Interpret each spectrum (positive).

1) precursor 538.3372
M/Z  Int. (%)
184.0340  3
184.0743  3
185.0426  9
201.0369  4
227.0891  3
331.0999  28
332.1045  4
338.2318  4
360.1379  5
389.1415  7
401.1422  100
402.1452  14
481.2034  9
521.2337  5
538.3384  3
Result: Unassigned. Retention time: 715 s.

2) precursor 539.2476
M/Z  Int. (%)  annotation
184.0347  5
185.0429  11  C6H10NaO5+
186.0492  3
201.0375  7  C6H10NaO6+
331.1000  40  C12H20NaO9+
332.1038  6
338.2328  4
360.1390  7
389.1405  7  C15H26NaO10+
401.1421  100  C16H26NaO10+
402.1453  18
403.1487  4
481.2036  20  C22H34NaO10+ (C3H6O lost)
482.2070  4
521.2357  8  C25H38NaO10+ (H2O lost)
523.2491  3
539.2470  26  precursor
Result: Ion C25H40NaO11+, likely [M+Na]+ of C25H40O11; structure open. Retention time: 716 s.

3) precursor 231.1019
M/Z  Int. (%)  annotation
115.0541  8  C9H7+
141.0699  14  C11H9+ (C3H6O3 lost)
142.0770  5
152.0619  9
153.0695  8  C12H9+ (C2H6O3 lost)
154.0774  4
158.0728  4
169.0649  8  C12H9O+ (C2H6O2 lost)
170.0727  14  C12H10O+•
185.0963  100  C13H13O+ (CH2O2 lost)
186.0992  14
Result: Ion C14H15O3+, likely [M+H]+ of C14H14O3; structure open. Class: Naphthalenes. Retention time: 741 s.

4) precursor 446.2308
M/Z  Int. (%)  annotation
67.0543  7  C5H7+
77.0386  4
79.0541  13  C6H7+
81.0702  5  C6H9+
91.0545  18  C7H7+
93.0703  10  C7H9+
95.0857  4
105.0702  10  C8H9+
107.0862  3
119.0856  2
121.1012  4
131.0859  3
133.1015  7  C10H13+
135.1162  2
171.1169  3
213.1634  2
305.2117  100  C19H29O3+
306.2148  27
307.2187  3
Result: Lipid: LPE 16:4 (C21H36NO7P, [M+H]+). Retention time: 776 s.

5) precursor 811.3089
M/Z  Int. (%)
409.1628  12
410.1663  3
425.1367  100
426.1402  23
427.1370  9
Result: Not annotated. Retention time: 776 s.

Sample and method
Organism: Pseudo-nitzschia multistriata
Instrument: Bruker Daltonics maXis series
Study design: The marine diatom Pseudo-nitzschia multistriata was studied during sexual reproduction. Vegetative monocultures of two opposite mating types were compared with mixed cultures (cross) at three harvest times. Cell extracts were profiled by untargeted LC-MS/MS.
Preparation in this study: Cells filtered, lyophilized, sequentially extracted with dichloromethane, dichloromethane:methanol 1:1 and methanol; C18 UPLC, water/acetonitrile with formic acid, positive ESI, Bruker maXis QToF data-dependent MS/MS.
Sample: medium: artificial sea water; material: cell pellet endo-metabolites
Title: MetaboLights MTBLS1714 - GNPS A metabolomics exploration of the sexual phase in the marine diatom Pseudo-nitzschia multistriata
